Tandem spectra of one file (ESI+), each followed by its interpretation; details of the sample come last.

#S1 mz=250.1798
79.0542  5.2 [C6H7+] / 81.0699  7.8 [C6H9+] / 91.0540  6.3 [C7H7+] / 102.0548  30.0 [C4H8NO2+] / 105.0697  10.0 [C8H9+]
119.0853  10.0 [C9H11+] / 128.0703  17.5 [C6H10NO2+] / 133.1009  21.2 [C10H13+] / 161.1322  100.0 [C12H17+ (loss of C3H7NO2)] / 250.1796  73.2 [precursor]
ID: Ion formula C15H24NO2+; adduct and structure open. (p = 1.00). Retention 255 s.

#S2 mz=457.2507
91.0540  1.3 / 99.0439  3.9 / 113.0595  2.4 / 140.0681  3.3 / 168.1385  1.2
224.1647  1.7 / 228.1016  11.5 [C14H14NO2+] / 240.1203  100.0 [C10H19NNaO4+] / 369.2534  2.7 / 395.2324  13.1
ID: Ion formula C20H38N2NaO8+; adduct and structure open. Class: Carboxylic acids and derivatives. (p = 0.93). Retention 239 s.

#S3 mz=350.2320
109.1011  29.7 [C8H13+] / 125.0959  2.8 / 137.0959  10.8 [C9H13O+] / 151.1116  8.0 [C10H15O+] / 155.1065  24.0 [C9H15O2+]
168.1381  100.0 [C10H18NO+] / 183.1014  4.3 [C10H15O3+] / 304.2263  5.8 [C19H30NO2+ (loss of CH2O2)] / 332.2214  31.0 [C20H30NO3+ (loss of H2O)] / 350.2323  29.0 [precursor]
ID: C20H32NO4+; most likely C20H31NO4 as [M+H]+. No structure assigned. (p = 0.91). Retention 230 s.

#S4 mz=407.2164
88.0392  39.4 [C3H6NO2+] / 99.0439  100.0 [C5H7O2+] / 117.0544  2.3 / 133.1009  1.0 / 161.1321  1.6
248.1642  1.6 / 291.1694  20.3 [C16H23N2O3+] / 335.1956  7.4 [C18H27N2O4+ (loss of C3H4O2)] / 407.2169  91.2 [precursor]
ID: C21H31N2O6+; most likely C21H30N2O6 as [M+H]+. No structure assigned. (p = 0.96). Retention 274 s.

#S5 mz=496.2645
88.0392  22.6 [C3H6NO2+] / 99.0439  18.3 [C5H7O2+] / 171.0648  29.1 [C8H11O4+] / 215.0911  36.7 [C10H15O5+] / 265.1902  5.5 [C15H25N2O2+]
291.1694  100.0 [C16H23N2O3+] / 309.1798  21.5 [C16H25N2O4+] / 353.2065  6.7 [C18H29N2O5+] / 461.2272  7.4 [C24H33N2O7+ (loss of H2O + NH3)] / 479.2379  80.0 [C24H35N2O8+ (loss of NH3)]
ID: C24H38N3O8+; most likely C24H34N2O8 as [M+NH4]+. No structure assigned. Class: Carboxylic acids and derivatives. (p = 0.98). Retention 251 s.

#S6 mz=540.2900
88.0393  21.1 [C3H6NO2+] / 99.0440  100.0 [C5H7O2+] / 143.0702  41.0 [C7H11O3+] / 197.0806  34.1 [C10H13O4+] / 215.0915  11.1 [C10H15O5+]
259.1173  15.5 [C12H19O6+] / 291.1697  74.6 [C16H23N2O3+] / 309.1801  17.2 [C16H25N2O4+] / 407.2173  37.4 [C21H31N2O6+] / 523.2645  26.6 [C26H39N2O9+ (loss of NH3)]
ID: C26H42N3O9+; most likely C26H38N2O9 as [M+NH4]+. No structure assigned. (p = 0.99). Retention 247 s.

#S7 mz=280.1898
81.0699  1.0 / 95.0853  1.2 / 136.0388  0.8 / 153.0417  30.8 [C7H7NO3+•] / 168.0652  78.4 [C8H10NO3+]
280.1899  100.0 [precursor]
ID: C16H26NO3+; most likely C16H25NO3 as [M+H]+. No structure assigned. (p = 0.82). Retention 325 s.
Candidates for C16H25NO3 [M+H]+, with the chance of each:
  12% octyl 3-amino-4-methoxybenzoate, CCCCCCCCOC(=O)c1ccc(OC)c(N)c1
  7% octan-2-yl 3-amino-4-methoxybenzoate, CCCCCCC(C)OC(=O)c1ccc(OC)c(N)c1
  4% 2-ethylhexyl 3-amino-4-methoxybenzoate, CCCCC(CC)COC(=O)c1ccc(OC)c(N)c1
  77% something else

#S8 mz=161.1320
79.0543  9.5 [C6H7+ (loss of C6H10)] / 81.0699  11.3 [C6H9+ (loss of C6H8)] / 91.0541  11.5 [C7H7+ (loss of C5H10)] / 93.0698  6.9 [C7H9+ (loss of C5H8)] / 95.0854  6.8 [C7H11+ (loss of C5H6)]
105.0697  18.8 [C8H9+ (loss of C4H8)] / 107.0853  1.7 [C8H11+ (loss of C4H6)] / 119.0853  21.5 [C9H11+ (loss of C3H6)] / 133.1009  24.0 [C10H13+ (loss of C2H4)] / 161.1322  100.0 [precursor]
ID: Ion formula C12H17+; adduct and structure open. (p = 0.99). Retention 262 s.

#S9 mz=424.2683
99.0439  100.0 [C5H7O2+] / 117.0543  50.3 [C5H9O3+] / 143.0699  3.4 / 152.0703  2.3 / 161.0806  22.2 [C7H13O4+]
164.0703  15.8 [C9H10NO2+] / 276.1949  21.6 [C17H26NO2+] / 294.1328  21.2 [C15H20NO5+] / 312.1430  34.2 [C15H22NO6+] / 424.2683  56.2 [precursor]
ID: Ion formula C23H38NO6+; adduct and structure open. Class: Benzene and substituted derivatives. (p = 0.94). Retention 318 s.

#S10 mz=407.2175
88.0392  59.9 [C3H6NO2+] / 99.0439  71.7 [C5H7O2+] / 117.0544  3.2 [C5H9O3+] / 133.1009  0.9 / 161.1323  1.3
248.1639  3.3 [C15H22NO2+] / 291.1695  7.9 [C16H23N2O3+] / 335.1957  17.2 [C18H27N2O4+ (loss of C3H4O2)] / 353.2067  0.9 / 407.2170  100.0 [precursor]
ID: C21H31N2O6+; most likely C21H30N2O6 as [M+H]+. No structure assigned. (p = 0.96). Retention 219 s.

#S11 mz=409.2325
88.0392  11.5 [C3H6NO2+] / 99.0439  100.0 [C5H7O2+] / 117.0544  2.4 / 161.1322  3.4 / 204.1380  10.4 [C13H18NO+]
247.1436  2.0 / 291.1695  1.6 / 293.1851  11.9 [C16H25N2O3+] / 337.2114  13.6 [C18H29N2O4+ (loss of C3H4O2)] / 409.2320  21.8 [precursor]
ID: C21H33N2O6+; most likely C21H32N2O6 as [M+H]+. No structure assigned. (p = 0.99). Retention 276 s.

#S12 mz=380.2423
99.0438  47.7 [C5H7O2+] / 108.0805  7.8 [C7H10N+] / 117.0544  8.5 [C5H9O3+] / 134.0597  14.0 [C8H8NO+] / 152.0703  72.3 [C8H10NO2+]
164.0703  11.5 [C9H10NO2+] / 264.1951  5.8 [C16H26NO2+] / 268.1172  20.0 [C13H18NO5+] / 276.1949  33.7 [C17H26NO2+] / 380.2424  100.0 [precursor]
ID: C21H34NO5+; most likely C21H33NO5 as [M+H]+. No structure assigned. Class: Benzene and substituted derivatives. (p = 0.99). Retention 318 s.

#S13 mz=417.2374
125.0594  40.8 [C7H9O2+] / 147.1164  8.6 [C11H15+] / 159.1165  10.0 [C12H15+] / 161.1321  19.5 [C12H17+] / 202.1221  27.5 [C13H16NO+]
204.1378  100.0 [C13H18NO+] / 247.1434  57.4 [C14H19N2O2+] / 265.1538  35.1 [C14H21N2O3+] / 293.1848  56.5 [C16H25N2O3+] / 371.1956  8.0 [C21H27N2O4+ (loss of C2H6O)]
ID: Ion formula C23H33N2O5+; adduct and structure open. This ion alone may not settle the call. (p = 0.97). Retention 293 s.

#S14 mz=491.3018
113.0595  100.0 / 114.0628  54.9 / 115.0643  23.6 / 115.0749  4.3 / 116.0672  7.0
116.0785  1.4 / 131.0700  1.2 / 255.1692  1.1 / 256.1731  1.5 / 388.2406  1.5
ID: Not annotated. Retention 289 s.

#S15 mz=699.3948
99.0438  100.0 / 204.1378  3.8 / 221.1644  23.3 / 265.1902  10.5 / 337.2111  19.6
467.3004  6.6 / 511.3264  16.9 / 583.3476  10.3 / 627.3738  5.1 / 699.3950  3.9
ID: Unknown. Retention 299 s.

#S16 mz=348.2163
102.0913  12.8 [C5H12NO+] / 147.0801  16.9 [C10H11O+] / 164.0340  100.0 [C8H6NO3+] / 190.0854  12.0 [C11H12NO2+] / 201.9817  12.9
203.1062  7.2 [C13H15O2+] / 218.0808  22.1 [C12H12NO3+] / 255.2312  7.1 / 330.2056  97.8 [C20H28NO3+ (loss of H2O)] / 348.2165  16.7 [precursor]
ID: C20H30NO4+; most likely C20H29NO4 as [M+H]+. No structure assigned. Class: Benzene and substituted derivatives. (p = 0.82). Retention 313 s.

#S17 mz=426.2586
88.0392  1.7 / 99.0439  100.0 [C5H7O2+] / 117.0544  1.7 / 156.1018  9.3 [C8H14NO2+] / 161.1322  3.3
204.1380  13.2 [C13H18NO+] / 221.1645  1.9 / 291.1700  1.5 / 293.1851  19.8 [C16H25N2O3+] / 337.2115  14.9 [C18H29N2O4+ (loss of C3H7NO2)]
ID: C21H36N3O6+; most likely C21H32N2O6 as [M+NH4]+. No structure assigned. (p = 0.92). Retention 274 s.

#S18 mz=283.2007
79.0543  16.1 [C6H7+] / 81.0699  67.1 [C6H9+] / 140.0703  82.9 [C7H10NO2+] / 159.1167  100.0 [C12H15+] / 177.1272  17.5 [C12H17O+]
194.1536  17.1 [C12H20NO+ (loss of C3H7NO2)] / 202.1223  23.1 [C13H16NO+ (loss of C2H11NO2)] / 220.1330  91.4 [C13H18NO2+ (loss of C2H9NO)] / 238.1434  19.2 [C13H20NO3+ (loss of C2H7N)] / 266.1744  47.2 [C15H24NO3+ (loss of NH3)]
ID: Tentative composition C15H27N2O3+. (p = 0.74). Retention 241 s.

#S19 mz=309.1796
133.1009  6.1 [C10H13+] / 147.1165  8.1 [C11H15+] / 161.1322  14.3 [C12H17+] / 176.1431  4.1 [C12H18N+] / 204.1380  100.0 [C13H18NO+]
221.1647  6.0 [C13H21N2O+ (loss of C3H4O3)] / 247.1435  4.3 [C14H19N2O2+ (loss of C2H6O2)] / 265.1905  8.2 [C15H25N2O2+ (loss of CO2)] / 291.1695  6.7 [C16H23N2O3+ (loss of H2O)] / 309.1799  38.0 [precursor]
ID: Tentative composition C16H25N2O4+. This ion alone may not settle the call. (p = 0.67). Retention 228 s.

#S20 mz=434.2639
102.0547  3.3 / 125.0595  60.4 [C7H9O2+] / 128.0704  5.3 [C6H10NO2+] / 133.1008  6.1 [C10H13+] / 161.1322  23.9 [C12H17+]
204.1380  22.7 [C13H18NO+] / 265.1540  5.1 [C14H21N2O3+] / 293.1850  100.0 [C16H25N2O3+] / 371.1958  25.6 [C21H27N2O4+ (loss of C2H9NO)] / 417.2378  3.6
ID: C23H36N3O5+; most likely C23H32N2O5 as [M+NH4]+. No structure assigned. (p = 0.97). Retention 292 s.

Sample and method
Sample origin: Homo sapiens
Mass spectrometer: Q Exactive
Preparation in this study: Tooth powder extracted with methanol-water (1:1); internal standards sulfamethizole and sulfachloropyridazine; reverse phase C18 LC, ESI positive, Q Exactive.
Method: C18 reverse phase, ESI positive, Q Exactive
Material: tooth powder
Extract: methanol-water (1:1)
Clinical group: no disease reported
Dataset: phase2 1000 teeth
MassIVE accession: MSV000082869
